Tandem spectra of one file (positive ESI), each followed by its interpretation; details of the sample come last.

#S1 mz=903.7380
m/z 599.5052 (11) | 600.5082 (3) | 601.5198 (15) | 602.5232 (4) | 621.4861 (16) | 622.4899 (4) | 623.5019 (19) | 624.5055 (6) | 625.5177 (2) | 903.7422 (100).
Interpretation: C57H100NaO6+; most likely C57H100O6 as [M+Na]+. No structure assigned. Likely class: Glycerolipids. Estimated probability 0.99. Elutes at 27.1 min.
Fragment ions: 903.7422: C57H100NaO6+ (precursor) | 599.5052: C39H67O4+

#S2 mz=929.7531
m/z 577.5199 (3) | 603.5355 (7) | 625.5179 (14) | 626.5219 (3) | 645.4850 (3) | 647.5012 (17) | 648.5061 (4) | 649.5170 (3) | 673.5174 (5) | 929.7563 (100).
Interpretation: Best ion formula, uncertain: C59H102NaO6+. Elutes at 27.4 min.
Fragment ions: 929.7563: C59H102NaO6+ (precursor) | 673.5174: C43H70NaO4+ | 645.4850: C41H66NaO4+

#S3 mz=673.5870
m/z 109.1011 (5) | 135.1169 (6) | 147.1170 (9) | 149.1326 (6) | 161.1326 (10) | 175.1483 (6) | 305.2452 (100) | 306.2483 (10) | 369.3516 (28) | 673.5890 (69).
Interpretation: C45H78NaO2+; most likely C45H78O2 as [M+Na]+. No structure assigned. Likely class: Steroids and steroid derivatives. Estimated probability 0.97. Elutes at 28.7 min.
Fragment ions: 673.5890: C45H78NaO2+ (precursor) | 369.3516: C27H45+ | 305.2452: C18H34NaO2+ | 175.1483: C13H19+ | 161.1326: C12H17+ | 149.1326: C11H17+ | 147.1170: C11H15+ | 135.1169: C10H15+ | 109.1011: C8H13+

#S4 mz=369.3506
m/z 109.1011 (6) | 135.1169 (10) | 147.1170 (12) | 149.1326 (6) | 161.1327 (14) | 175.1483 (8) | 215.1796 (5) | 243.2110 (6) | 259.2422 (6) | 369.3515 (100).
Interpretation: Composition C27H45+; not identified further. Likely class: Steroids and steroid derivatives. Estimated probability 1.00. Elutes at 29.4 min.
Fragment ions: 369.3515: C27H45+ (precursor) | 259.2422: C19H31+ | 243.2110: C18H27+ | 215.1796: C16H23+ | 175.1483: C13H19+ | 161.1327: C12H17+ | 149.1326: C11H17+ | 147.1170: C11H15+ | 135.1169: C10H15+ | 109.1011: C8H13+

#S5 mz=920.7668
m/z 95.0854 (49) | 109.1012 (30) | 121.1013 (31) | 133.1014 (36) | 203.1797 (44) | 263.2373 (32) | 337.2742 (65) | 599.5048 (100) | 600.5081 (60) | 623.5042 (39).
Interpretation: Lipid: TG 56:8 (C59H98O6, [M+NH4]+). Elutes at 26.5 min.
Fragment ions: 623.5042: C41H67O4+ | 600.5081: C39H68O4+• | 599.5048: C39H67O4+ | 337.2742: C21H37O3+ | 263.2373: C18H31O+ | 203.1797: C15H23+ | 133.1014: C10H13+ | 121.1013: C9H13+ | 109.1012: C8H13+ | 95.0854: C7H11+

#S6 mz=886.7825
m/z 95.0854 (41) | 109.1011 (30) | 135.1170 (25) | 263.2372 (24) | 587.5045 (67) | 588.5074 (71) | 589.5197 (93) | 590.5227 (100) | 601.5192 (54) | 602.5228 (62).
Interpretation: Lipid: TG 53:4 (C56H100O6, [M+NH4]+). Elutes at 27.3 min.
Fragment ions: 601.5192: C39H69O4+ | 589.5197: C38H69O4+ | 587.5045: C38H67O4+ | 263.2372: C18H31O+ | 135.1170: C10H15+ | 109.1011: C8H13+ | 95.0854: C7H11+

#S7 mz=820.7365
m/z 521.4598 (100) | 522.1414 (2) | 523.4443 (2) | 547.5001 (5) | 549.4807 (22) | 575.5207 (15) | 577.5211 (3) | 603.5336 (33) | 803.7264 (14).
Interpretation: Level 3: TG 48:2 | C51H94O6 | [M+NH4]+. Elutes at 26.9 min.
Fragment ions: 603.5336: C39H71O4+

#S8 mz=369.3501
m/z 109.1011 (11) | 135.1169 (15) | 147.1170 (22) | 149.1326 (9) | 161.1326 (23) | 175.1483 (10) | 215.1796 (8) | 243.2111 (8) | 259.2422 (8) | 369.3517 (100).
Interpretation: Composition C27H45+; not identified further. Likely class: Steroids and steroid derivatives. Estimated probability 1.00. Elutes at 27.9 min.
Fragment ions: 369.3517: C27H45+ (precursor) | 259.2422: C19H31+ | 243.2111: C18H27+ | 215.1796: C16H23+ | 175.1483: C13H19+ | 161.1326: C12H17+ | 149.1326: C11H17+ | 147.1170: C11H15+ | 135.1169: C10H15+ | 109.1011: C8H13+

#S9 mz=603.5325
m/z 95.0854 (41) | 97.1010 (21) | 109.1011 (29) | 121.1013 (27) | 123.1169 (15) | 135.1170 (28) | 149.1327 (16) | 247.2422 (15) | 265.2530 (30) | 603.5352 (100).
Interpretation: Composition C39H71O4+; not identified further. Likely class: Glycerolipids. Estimated probability 1.00. Elutes at 28.0 min.
Fragment ions: 603.5352: C39H71O4+ (precursor) | 265.2530: C18H33O+ | 247.2422: C18H31+ | 149.1327: C11H17+ | 135.1170: C10H15+ | 123.1169: C9H15+ | 121.1013: C9H13+ | 109.1011: C8H13+ | 97.1010: C7H13+ | 95.0854: C7H11+

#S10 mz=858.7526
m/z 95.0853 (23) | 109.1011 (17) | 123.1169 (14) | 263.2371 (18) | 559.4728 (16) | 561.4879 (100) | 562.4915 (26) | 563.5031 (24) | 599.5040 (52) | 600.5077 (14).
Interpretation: Lipid: TG 51:4 (C54H96O6, [M+NH4]+). Elutes at 26.9 min.
Fragment ions: 599.5040: C39H67O4+ | 563.5031: C36H67O4+ | 561.4879: C36H65O4+ | 559.4728: C36H63O4+ | 263.2371: C18H31O+ | 123.1169: C9H15+ | 109.1011: C8H13+ | 95.0853: C7H11+

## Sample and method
Source: Homo sapiens
MS platform: LTQ Velos ETD
Study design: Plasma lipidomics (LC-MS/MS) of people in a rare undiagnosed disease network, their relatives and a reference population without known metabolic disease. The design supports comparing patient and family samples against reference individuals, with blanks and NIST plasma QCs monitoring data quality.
Method: LC-MS/MS lipidomics positive mode
Clinical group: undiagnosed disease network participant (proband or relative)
Material: blood plasma
Study: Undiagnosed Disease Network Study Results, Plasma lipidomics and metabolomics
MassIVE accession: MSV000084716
